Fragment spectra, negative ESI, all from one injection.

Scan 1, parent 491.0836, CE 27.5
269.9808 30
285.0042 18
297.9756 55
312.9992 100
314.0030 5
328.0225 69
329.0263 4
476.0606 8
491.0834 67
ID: Ion C22H19O13-, likely [M-H]- of C22H20O13; structure open. Likely class: Tannins.
Ranked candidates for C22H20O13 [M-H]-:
3,3'-Di-O-Methylellagic Acid 4'-Glucoside, COc1c(O)cc2c(=O)oc3c(OC)c(OC4OC(CO)C(O)C(O)C4O)cc4c(=O)oc1c2c34 20%
COc1cc2c(=O)oc3c(OC)c(OC4OC(CO)C(O)C(O)C4O)cc4c(=O)oc(c1O)c2c34 (in silico) 3%
COc1c(O)cc2c(=O)oc3c(OC)c(OC4OC(OC)C(O)C(O)C4O)cc4c(=O)oc1c2c34 3%
not listed 74%

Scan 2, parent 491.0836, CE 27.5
59.0138 11 C2H3O2-
71.0139 9 C3H3O2-
89.0245 8 C3H5O3-
101.0247 5 C4H5O3-
119.0352 5 C4H7O4-
125.0245 4 C6H5O3-
167.1078 19
269.9807 8
270.9888 11
285.0045 15
286.0114 6
297.9760 19
298.9833 32
312.9992 48
314.0068 52
328.0224 16
329.0304 100 C16H9O8-
329.1373 5
330.0341 8
491.0825 79 precursor
ID: Ion C22H19O13-, likely [M-H]- of C22H20O13; structure open.

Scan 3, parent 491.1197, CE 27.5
61.9883 18
108.0218 54 C6H4O2-•
109.0296 46 C6H5O2-
132.0217 7
133.0298 5 C8H5O2-
134.0375 9 C8H6O2-•
135.0458 5 C8H7O2-
152.0117 70 C7H4O4-•
153.0195 36 C7H5O4-
160.0167 27
161.0246 17 C9H5O3-
175.0401 24 C10H7O3-
179.0352 5 C9H7O4-
193.0508 4 C10H9O4-
297.9770 4
312.9995 7
315.0726 25 C13H15O9-
323.0780 3 C15H15O8-
328.0219 6
491.1215 100 precursor
ID: Composition C23H23O12-; not identified further.

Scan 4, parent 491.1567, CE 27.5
59.0137 6 C2H3O2-
69.0078 12
71.0137 4 C3H3O2-
117.0348 34 C8H5O-
119.0504 8 C8H7O-
145.0297 100 C9H5O2-
153.0193 15 C7H5O4-
163.0400 8 C9H7O3-
168.0430 10
297.9756 5
307.0825 20 C15H15O7-
313.0002 9
328.0221 5
491.1557 21 precursor
ID: Ion C24H27O11-, likely [M-H]- of C24H28O11; structure open.

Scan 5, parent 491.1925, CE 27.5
136.0167 13 C7H4O3-•
137.0246 18 C7H5O3-
151.0402 19 C8H7O3-
165.0557 6 C9H9O3-
177.0920 10 C11H13O2-
329.1394 100 C19H21O5-
330.1430 6
ID: Ion C25H31O10-, likely [M-H]- of C25H32O10; structure open. Likely class: Lignan glycosides.
Ranked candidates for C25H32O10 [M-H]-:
COc1cc(C2OC(c3ccc(O)c(O)c3)C(C)C2C)ccc1OC1OC(CO)C(O)C(O)C1O (in silico) 11%
not listed 89%

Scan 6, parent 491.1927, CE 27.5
59.0138 80 C2H3O2-
69.0743 6
71.0139 28 C3H3O2-
83.0137 3 C4H3O2-
85.0296 8 C4H5O2-
89.0245 26 C3H5O3-
101.0245 18 C4H5O3-
113.0244 11 C5H5O3-
119.0351 11 C4H7O4-
227.1289 4 C12H19O4-
279.1022 3 C18H15O3-
285.0405 13 C15H9O6-
295.0960 4
296.1053 10 C18H16O4-•
311.1289 33 C19H19O4-
313.0354 20
314.1155 5
328.0582 4
329.0648 4
329.1393 29 C19H21O5-
330.1417 3
491.1901 100 precursor
ID: Ion C25H31O10-, likely [M-H]- of C25H32O10; structure open.

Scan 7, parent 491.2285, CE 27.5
85.0296 100 C4H5O2-
109.0297 42 C6H5O2-
109.0661 23 C7H9O-
111.0089 29 C5H3O3-
111.0453 88 C6H7O2-
123.0818 22 C8H11O-
125.0609 67 C7H9O2-
151.0763 18 C9H11O2-
155.0711 20 C8H11O3-
169.0867 18 C9H13O3-
179.0714 69 C10H11O3-
181.0509 88 C9H9O4-
181.0869 99 C10H13O3-
193.0869 63 C11H13O3-
195.0665 86 C10H11O4-
223.0618 34 C11H11O5-
224.0683 18
237.0764 41 C12H13O5-
238.0849 17 C12H14O5-•
241.0720 58 C11H13O6-
249.1126 39 C14H17O4-
255.0877 44 C12H15O6-
ID: Best ion formula, uncertain: C26H35O9-.

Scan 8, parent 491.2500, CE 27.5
59.0138 100 C2H3O2-
71.0138 40 C3H3O2-
73.0295 13 C3H5O2-
85.0295 15 C4H5O2-
89.0245 24 C3H5O3-
101.0244 29 C4H5O3-
113.0245 16 C5H5O3-
139.1129 18 C9H15O-
152.0116 7
161.0456 21 C6H9O5-
181.1230 8 C11H17O2-
183.1027 22 C10H15O3-
243.1230 11
270.0168 7
285.0402 7
311.1286 12
313.0354 21
329.1395 19
343.1182 19
359.2075 29 C18H31O7-
448.1247 8
491.2500 65 precursor
ID: Ion C23H39O11-, likely [M-H]- of C23H40O11; structure open.

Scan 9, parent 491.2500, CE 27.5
59.0138 100 C2H3O2-
71.0138 40 C3H3O2-
73.0295 13 C3H5O2-
85.0295 15 C4H5O2-
89.0245 24 C3H5O3-
101.0244 29 C4H5O3-
113.0245 16 C5H5O3-
139.1129 18 C9H15O-
152.0116 7
161.0456 21 C6H9O5-
181.1230 8 C11H17O2-
183.1027 22 C10H15O3-
243.1230 11
270.0168 7
285.0402 7
311.1286 12
313.0354 21
329.1395 19
343.1182 19
359.2075 29 C18H31O7-
448.1247 8
491.2500 65 precursor
ID: Ion C23H39O11-, likely [M-H]- of C23H40O11; structure open.

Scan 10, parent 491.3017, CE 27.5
60.9930 5 CHO3-
97.0660 6 C6H9O-
181.0875 18 C10H13O3-
183.0665 10 C9H11O4-
209.0824 7 C11H13O4-
321.1726 9
349.2522 12
351.2705 12 C25H35O-
365.2854 22 C26H37O-
381.2812 9 C26H37O2-
385.3118 25 C26H41O2-
399.2896 5 C26H39O3-
411.2904 8 C27H39O3-
413.3062 49 C27H41O3-
414.3079 5
429.3011 17 C27H41O4-
457.2973 9
462.3014 15
471.2790 5
473.2904 100 C28H41O6-
474.2921 12
491.3029 34 precursor
ID: Ion C28H43O7-, likely [M-H]- of C28H44O7; structure open.

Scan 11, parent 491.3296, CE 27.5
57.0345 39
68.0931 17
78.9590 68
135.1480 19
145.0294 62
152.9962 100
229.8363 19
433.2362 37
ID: No annotation.

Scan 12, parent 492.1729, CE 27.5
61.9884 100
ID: Level 4: C20H30NO13-.

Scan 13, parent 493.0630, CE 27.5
111.0089 8 C5H3O3-
121.0296 4 C7H5O2-
139.0038 20
166.9987 15
194.9937 7
199.0404 6 C12H7O3-
206.9938 5
208.0014 4
227.0353 4 C13H7O4-
271.0247 7
299.0196 8
317.0303 100 C15H9O8-
318.0333 7
493.0605 9 precursor
ID: [M-H]- of Hibifolin (C21H18O14); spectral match. O=C(O)C1OC(Oc2c(O)cc(O)c3c(=O)c(O)c(-c4ccc(O)c(O)c4)oc23)C(O)C(O)C1O Isomers are not excluded. Compound class: Phenylpropanoids and polyketides / Flavonoids.

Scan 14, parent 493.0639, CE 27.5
111.0090 7 C5H3O3-
125.0248 5
139.0039 19
166.9988 13
169.0143 4
194.9937 6
199.0400 6 C12H7O3-
227.0347 4 C13H7O4-
271.0248 6
299.0197 7
317.0303 100 C15H9O8-
318.0331 5
493.0601 10 precursor
ID: Putatively Hibifolin (C21H18O14, [M-H]-): O=C(O)C1OC(Oc2c(O)cc(O)c3c(=O)c(O)c(-c4ccc(O)c(O)c4)oc23)C(O)C(O)C1O Isomers are not excluded.

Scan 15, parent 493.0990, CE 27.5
59.0138 25 C2H3O2-
71.0139 17 C3H3O2-
71.0502 15 C4H7O-
85.0295 9 C4H5O2-
89.0246 11 C3H5O3-
113.0247 12 C5H5O3-
121.0297 16 C7H5O2-
123.0454 11 C7H7O2-
139.0403 98 C7H7O3-
151.0402 10 C8H7O3-
165.0194 30 C8H5O4-
166.0272 11 C8H6O4-•
167.0351 24 C8H7O4-
175.0398 11 C10H7O3-
177.0194 26 C9H5O4-
193.0142 20 C9H5O5-
193.0350 10 C6H9O7-
255.0672 13 C15H11O4-
289.0710 9
299.0561 100 C16H11O6-
317.0663 89 C16H13O7-
493.0971 11 precursor
ID: Ion C22H21O13-, likely [M-H]- of C22H22O13; structure open. Likely class: Flavonoids.

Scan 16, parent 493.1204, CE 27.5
125.0246 57 C6H5O3-
168.0064 7
169.0144 100 C7H5O5-
331.0672 84 C13H15O10-
493.1199 10 precursor
ID: Ion C19H25O15-, likely [M-H]- of C19H26O15; structure open.

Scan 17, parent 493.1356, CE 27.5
59.0138 3 C2H3O2-
61.9884 4
71.0139 5 C3H3O2-
107.0140 12
123.0090 10
125.0246 50 C6H5O3-
139.0038 4
151.0042 6
164.0481 74 C9H8O3-•
165.0551 6 C9H9O3-
168.0066 3
169.0143 60 C7H5O5-
179.0715 54 C10H11O3-
272.1053 3
287.1284 5 C17H19O4-
313.0564 38 C13H13O9-
331.0817 4 C17H15O7-
341.1239 4 C16H21O8-
493.1354 100 precursor
ID: Composition C23H25O12-; not identified further. Likely class: Organooxygen compounds.

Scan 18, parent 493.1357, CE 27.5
71.0141 7 C3H3O2-
107.0141 18
109.0297 12 C6H5O2-
123.0090 10
125.0246 64 C6H5O3-
135.0453 26 C8H7O2-
137.0246 26 C7H5O3-
139.0042 6
146.0376 10 C9H6O2-•
151.0039 46
164.0490 7
168.0076 6
169.0145 83 C7H5O5-
178.9987 20
179.0351 17 C9H7O4-
179.0723 6 C10H11O3-
271.0263 6
313.0570 27 C13H13O9-
317.0305 100 C15H9O8-
318.0361 5
331.0669 12 C13H15O10-
493.1384 59 precursor
ID: Ion C23H25O12-, likely [M-H]- of C23H26O12; structure open.

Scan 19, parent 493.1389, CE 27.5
59.0138 33 C2H3O2-
71.0138 25 C3H3O2-
74.9910 8 C2H3OS-
87.0088 6 C3H3O3-
89.0247 20 C3H5O3-
101.0245 13 C4H5O3-
113.0247 10 C5H5O3-
120.9967 100 C3H5O3S-
125.0242 10 C6H5O3-
151.0401 8 C8H7O3-
161.0461 9 C6H9O5-
167.9887 12 C7H4O3S-•
169.0140 9 C7H5O5-
179.0354 34 C9H7O4-
183.0118 14 C8H7O3S-
184.0188 9
194.0585 21 C10H10O4-•
197.0285 9 C9H9O3S-
209.0820 73 C11H13O4-
243.0695 17 C11H15O4S-
405.1190 6 C20H21O9-
493.1377 52 precursor
ID: Precursor ion composition C20H29O12S-; no structure assigned.

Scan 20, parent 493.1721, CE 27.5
59.0138 31 C2H3O2-
71.0138 16 C3H3O2-
85.0296 6 C4H5O2-
89.0245 9 C3H5O3-
101.0245 9 C4H5O3-
107.0138 8
113.0246 6 C5H5O3-
123.0089 14
125.0245 31 C6H5O3-
136.0168 6 C7H4O3-•
137.0244 6 C7H5O3-
139.0037 6
151.0040 10
168.0066 10 C7H4O5-•
169.0143 51 C7H5O5-
211.0248 38 C9H7O6-
271.0460 38 C11H11O8-
287.0196 9
315.0145 5
317.0300 7 C15H9O8-
433.2440 7
493.1734 100 precursor
ID: Ion C24H29O11-, likely [M-H]- of C24H30O11; structure open.

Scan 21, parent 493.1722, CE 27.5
59.0139 6 C2H3O2-
71.0139 4 C3H3O2-
72.9930 1 C2HO3-
85.0296 1 C4H5O2-
89.0245 2 C3H5O3-
95.0138 2 C5H3O2-
101.0247 2 C4H5O3-
107.0140 6
111.0089 3 C5H3O3-
123.0090 12
124.0168 2
125.0246 24 C6H5O3-
139.0038 5
140.0117 5 C6H4O4-•
151.0039 8
168.0067 8 C7H4O5-•
169.0144 35 C7H5O5-
177.0404 2 C6H9O6-
179.0355 2 C9H7O4-
211.0251 28 C9H7O6-
271.0461 27 C11H11O8-
493.1721 100 precursor
ID: Ion C24H29O11-, likely [M-H]- of C24H30O11; structure open.

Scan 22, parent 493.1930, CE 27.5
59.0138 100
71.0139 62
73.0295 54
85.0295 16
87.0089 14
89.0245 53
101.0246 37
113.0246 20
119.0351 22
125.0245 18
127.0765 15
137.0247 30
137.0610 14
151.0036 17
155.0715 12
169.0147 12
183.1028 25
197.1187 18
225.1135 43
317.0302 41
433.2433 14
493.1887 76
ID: No confident match or formula.

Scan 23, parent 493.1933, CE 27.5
59.0138 51 C2H3O2-
71.0139 18 C3H3O2-
72.9931 5 C2HO3-
73.0295 5 C3H5O2-
75.0088 11 C2H3O3-
85.0296 14 C4H5O2-
87.0089 6 C3H3O3-
89.0246 8 C3H5O3-
99.0090 9 C4H3O3-
101.0245 5 C4H5O3-
113.0246 13 C5H5O3-
139.1130 15 C9H15O-
153.0197 5 C7H5O4-
167.0354 5 C8H7O4-
181.1238 6 C11H17O2-
183.1028 15 C10H15O3-
225.1136 3 C12H17O4-
249.0609 4 C9H13O8-
317.1603 5 C15H25O7-
433.1751 4
475.1829 7 C21H31O12-
493.1925 100 precursor
ID: Composition C21H33O13-; not identified further.

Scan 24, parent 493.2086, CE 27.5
59.0138 14 C2H3O2-
71.0139 10 C3H3O2-
75.0089 4 C2H3O3-
87.0088 4 C3H3O3-
89.0245 7 C3H5O3-
101.0246 6 C4H5O3-
113.0247 4 C5H5O3-
122.0375 5
148.0531 8
163.0764 5 C10H11O2-
195.1029 5 C11H15O3-
331.1552 100 C19H23O5-
332.1596 7
493.2107 10 precursor
ID: Ion C25H33O10-, likely [M-H]- of C25H34O10; structure open.

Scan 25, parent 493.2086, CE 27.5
122.0376 7
195.1029 5 C11H15O3-
331.1552 100 C19H23O5-
332.1587 7
ID: Ion C25H33O10-, likely [M-H]- of C25H34O10; structure open.

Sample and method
Source given for the study: Callistemon rigidus
Mass spectrometer: Q Exactive
Data set: Reference metabolome of Callistemon rigidus, several tissues, redundant spectra removed
